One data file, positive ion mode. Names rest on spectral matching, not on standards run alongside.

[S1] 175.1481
very strong: 119.0855 [C9H11+ (C4H8 lost)], 133.1012 [C10H13+ (C3H6 lost)], 175.1481 [C13H19+ precursor]
strong: 105.0699 [C8H9+ (C5H10 lost)], 147.1168 [C11H15+ (C2H4 lost)], 157.1012
medium: 81.0700 [C6H9+ (C7H10 lost)], 91.0542 [C7H7+ (C6H12 lost)], 93.0699 [C7H9+ (C6H10 lost)], 95.0855 [C7H11+ (C6H8 lost)]
Assignment: Composition C13H19+; not identified further. RT 9.4 min.

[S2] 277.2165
very strong: 93.0699 [C7H9+ (C11H20O2 lost)], 107.0856 [C8H11+ (C10H18O2 lost)], 119.0855 [C9H11+ (C9H18O2 lost)], 121.1011, 133.1011 [C10H13+ (C8H16O2 lost)], 173.1325 [C13H17+ (C5H12O2 lost)], 191.1429 [C13H19O+ (C5H10O lost)], 277.2162 [C18H29O2+ precursor]
strong: 95.0855 [C7H11+ (C11H18O2 lost)], 109.1012 [C8H13+ (C10H16O2 lost)]
Assignment: Composition C18H29O2+; not identified further. RT 9.5 min.

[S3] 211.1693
very strong: 81.0700 [C6H9+ (C7H14O2 lost)], 95.0855 [C7H11+ (C6H12O2 lost)], 109.1012 [C8H13+ (C5H10O2 lost)], 119.0855, 133.1011 [C10H13+ (C3H10O2 lost)], 175.1481 [C13H19+ (2 H2O lost)]
strong: 93.0699 [C7H9+ (C6H14O2 lost)], 107.0855 [C8H11+ (C5H12O2 lost)], 135.1168 [C10H15+ (C3H8O2 lost)], 211.1691 [C13H23O2+ precursor]
Assignment: Composition C13H23O2+; not identified further. RT 9.4 min.

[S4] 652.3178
very strong: 83.0493 [C5H7O+], 155.0702 [C8H11O3+]
strong: 87.0441 [C4H7O2+], 169.0859 [C9H13O3+], 173.0810 [C8H13O4+], 259.1170 [C12H19O6+]
medium: 101.0598 [C5H9O2+], 191.0912 [C8H15O5+], 241.1062 [C12H17O5+], 255.1216 [C13H19O5+]
Assignment: C29H50NO15+; most likely C29H46O15 as [M+NH4]+. No structure assigned. Class: Carboxylic acids and derivatives. RT 9.3 min.

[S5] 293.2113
very strong: 109.1012 [C8H13+ (C10H16O3 lost)]
strong: 275.1646
medium: 95.0855 [C7H11+ (C11H18O3 lost)], 119.0855 [C9H11+ (C9H18O3 lost)], 127.1117 [C8H15O+ (C10H14O2 lost)], 137.0961 [C9H13O+ (C9H16O2 lost)], 159.1169 [C12H15+ (C6H14O3 lost)], 217.1597, 247.1693 [C16H23O2+ (C2H6O lost)], 275.2003 [C18H27O2+ (H2O lost)]
Assignment: Composition C18H29O3+; not identified further. RT 9.3 min.

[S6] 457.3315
very strong: 355.2267 [C23H31O3+ (C6H14O lost)], 439.3209 [C29H43O3+ (H2O lost)]
strong: 81.0700 [C6H9+], 107.0855 [C8H11+], 123.1167 [C9H15+], 159.0805 [C11H11O+], 199.1116 [C14H15O+], 213.1273 [C15H17O+], 315.1953 [C20H27O3+ (C9H18O lost)], 317.2110 [C20H29O3+ (C9H16O lost)]
Assignment: Composition C29H45O4+; not identified further. RT 9.4 min.

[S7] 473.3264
very strong: 371.2218 [C23H31O4+ (C6H14O lost)]
strong: 455.3161 [C29H43O4+ (H2O lost)]
medium: 215.1068 [C14H15O2+], 229.1224 [C15H17O2+], 353.2112, 473.3282 [C29H45O5+ precursor]
weak: 95.0856, 123.1168, 149.0962, 201.1272
Assignment: Best ion formula, uncertain: C29H45O5+. RT 9.2 min.

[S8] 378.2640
very strong: 325.2160 [C22H29O2+ (2 H2O + NH3 lost)]
strong: 119.0855 [C9H11+], 121.1011, 131.0855 [C10H11+], 133.1010 [C10H13+], 145.1012 [C11H13+], 169.1011 [C13H13+], 171.1168 [C13H15+], 183.1168 [C14H15+ (C8H21NO4 lost)], 271.1692
Assignment: Tentative: Iloprost (C22H32O4, [M+NH4]+), C1C(O)C(C=CC(O)C(C)CC#CC)C2CC(=CCCCC(=O)O)CC12, or a close isomer. Compound class: Lipids and lipid-like molecules / Fatty Acyls. RT 9.2 min.

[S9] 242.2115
very strong: 242.2115 [C14H28NO2+ precursor]
strong: 81.0701 [C6H9+ (C8H19NO2 lost)], 95.0855 [C7H11+ (C7H17NO2 lost)], 210.1853 [C13H24NO+ (CH4O lost)]
medium: 83.0857 [C6H11+ (C8H17NO2 lost)], 93.0699 [C7H9+ (C7H19NO2 lost)], 109.1012 [C8H13+ (C6H15NO2 lost)], 133.1011 [C10H13+ (C4H15NO2 lost)], 175.1482 [C13H19+ (CH9NO2 lost)], 225.1849 [C14H25O2+ (NH3 lost)]
Assignment: Composition C14H28NO2+; not identified further. RT 9.4 min.

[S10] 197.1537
very strong: 95.0855 [C7H11+ (C5H10O2 lost)], 123.0804, 141.0909 [C8H13O2+ (C4H8 lost)]
medium: 81.0700 [C6H9+ (C6H12O2 lost)], 99.0804 [C6H11O+ (C6H10O lost)], 197.1534 [C12H21O2+ precursor]
weak: 93.0699, 109.1012, 139.1116, 151.1481
Assignment: Composition C12H21O2+; not identified further. RT 9.5 min.

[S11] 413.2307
very strong: 243.0993 [C8H20O6P+ (C10H18O2 lost)]
strong: 83.0846 [C6H11+], 98.9842 [H4O4P+], 101.0961 [C6H13O+], 124.9998 [C2H6O4P+], 143.0104 [C2H8O5P+], 199.0729 [C6H16O5P+], 343.1881 [C14H32O7P+ (C4H6O lost)]
medium: 251.1629, 413.2301 [C18H38O8P+ precursor]
Assignment: C18H38O8P+; most likely C18H37O8P as [M+H]+. No structure assigned. Class: Organic phosphoric acids and derivatives. RT 9.4 min.

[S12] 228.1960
very strong: 95.0855 [C7H11+ (C6H15NO2 lost)], 109.1012 [C8H13+ (C5H13NO2 lost)], 175.1481 [C13H19+ (2 H2O + NH3 lost)]
strong: 81.0700 [C6H9+ (C7H17NO2 lost)], 83.0856 [C6H11+ (C7H15NO2 lost)], 97.1012 [C7H13+ (C6H13NO2 lost)], 119.0855 [C9H11+ (C4H15NO2 lost)], 133.1012 [C10H13+ (C3H13NO2 lost)], 193.1586 [C13H21O+ (H2O + NH3 lost)]
medium: 228.1960 [C13H26NO2+ precursor]
Assignment: Composition C13H26NO2+; not identified further. Class: Fatty Acyls. RT 9.4 min.

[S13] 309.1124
very strong: 163.0390 [C9H7O3+ (C10H10O lost)], 251.0703 [C16H11O3+ (C3H6O lost)]
strong: 147.0804 [C10H11O+ (C9H6O3 lost)], 149.0961, 150.0994, 208.1413, 234.1570, 292.1986
medium: 274.1881, 309.1149 [C19H17O4+ precursor]
Assignment: C19H17O4+; most likely C19H16O4 as [M+H]+. No structure assigned. RT 9.3 min.

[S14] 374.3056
very strong: 81.0700 [C6H9+], 95.0855 [C7H11+], 107.0855 [C8H11+], 109.1012 [C8H13+], 119.0855 [C9H11+], 133.1012 [C10H13+], 147.1167 [C11H15+], 172.1333 [C9H18NO2+], 374.3054 [C24H40NO2+ precursor]
strong: 104.0705 [C4H10NO2+]
Assignment: Best ion formula, uncertain: C24H40NO2+. RT 9.5 min.

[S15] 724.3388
very strong: 155.0702 [C8H11O3+]
strong: 87.0441 [C4H7O2+], 173.0808 [C8H13O4+], 241.1067 [C12H17O5+], 259.1176 [C12H19O6+]
medium: 191.0911 [C8H15O5+], 345.1542 [C16H25O8+]
weak: 277.1286, 363.1653, 431.1910
Assignment: C32H54NO17+; most likely C32H50O17 as [M+NH4]+. No structure assigned. Class: Carboxylic acids and derivatives. RT 9.4 min.
Structure candidates for C32H50O17 [M+NH4]+, most likely first: CC(O)CC(=O)OC(C)CC(=O)OC(C)CC(=O)OC(C)CC(=O)OC(C)CC(=O)OC(C)CC(=O)OC(C)CC(=O)OC(C)CC(=O)O (in silico) (0.24); other (0.76)

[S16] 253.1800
very strong: 207.1743 [C14H23O+ (CH2O2 lost)], 235.1692 [C15H23O2+ (H2O lost)]
strong: 133.1011 [C10H13+ (C5H12O3 lost)], 189.1637 [C14H21+ (CH2O2 + H2O lost)], 217.1587 [C15H21O+ (2 H2O lost)]
medium: 95.0855 [C7H11+ (C8H14O3 lost)], 119.0855 [C9H11+ (C6H14O3 lost)], 147.1167 [C11H15+ (C4H10O3 lost)], 161.0961, 165.0909 [C10H13O2+ (C5H12O lost)]
Assignment: C15H25O3+; most likely C15H24O3 as [M+H]+. No structure assigned. RT 9.3 min.

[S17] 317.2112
very strong: 187.1116 [C13H15O+ (C7H14O2 lost)], 271.2056 [C19H27O+ (CH2O2 lost)]
strong: 215.1432 [C15H19O+ (C5H10O2 lost)], 229.1586 [C16H21O+ (C4H8O2 lost)], 233.1172 [C14H17O3+ (C6H12 lost)], 317.2109 [C20H29O3+ precursor]
medium: 102.0549, 109.1012 [C8H13+], 135.0804, 299.2005 [C20H27O2+ (H2O lost)]
Assignment: Composition C20H29O3+; not identified further. RT 9.4 min.

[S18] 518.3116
very strong: 500.3008 [C29H42NO6+ (H2O lost)], 518.3113 [C29H44NO7+ precursor]
strong: 80.0497 [C5H6N+], 82.0653 [C5H8N+], 97.0648 [C6H9O+], 140.0706 [C7H10NO2+], 440.2795 [C27H38NO4+ (C2H6O3 lost)]
medium: 194.1175 [C11H16NO2+], 254.1385 [C13H20NO4+], 422.2691 [C27H36NO3+ (C2H8O4 lost)]
Assignment: Composition C29H44NO7+; not identified further. RT 9.5 min.

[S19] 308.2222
very strong: 233.1535 [C15H21O2+ (C3H9NO lost)]
strong: 215.1430 [C15H19O+ (C3H11NO2 lost)], 273.1847 [C18H25O2+ (H2O + NH3 lost)], 291.1953 [C18H27O3+ (NH3 lost)]
medium: 95.0490 [C6H7O+], 99.0440 [C5H7O2+], 121.1010, 135.0803, 179.1065 [C11H15O2+ (C7H15NO lost)], 193.1221 [C12H17O2+ (C6H13NO lost)]
Assignment: Composition C18H30NO3+; not identified further. RT 9.4 min.

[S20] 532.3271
very strong: 514.3163 [C30H44NO6+ (H2O lost)], 532.3268 [C30H46NO7+ precursor]
strong: 97.0648 [C6H9O+], 136.0756 [C8H10NO+], 154.0862 [C8H12NO2+]
medium: 149.0962 [C10H13O+], 168.1018 [C9H14NO2+], 268.1542 [C14H22NO4+], 327.1953 [C21H27O3+], 496.3062 [C30H42NO5+ (2 H2O lost)]
Assignment: C30H46NO7+; most likely C30H45NO7 as [M+H]+. No structure assigned. RT 9.5 min.

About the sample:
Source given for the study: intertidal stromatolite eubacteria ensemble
MS platform: Q Exactive
Study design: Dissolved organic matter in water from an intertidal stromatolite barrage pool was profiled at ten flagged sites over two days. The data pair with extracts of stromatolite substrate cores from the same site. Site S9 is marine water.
Site: S6
Method: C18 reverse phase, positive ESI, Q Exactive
Setting: stromatolite barrage pool
Material: pool water (dissolved organic matter)
Extract: methanol (100%)
Study: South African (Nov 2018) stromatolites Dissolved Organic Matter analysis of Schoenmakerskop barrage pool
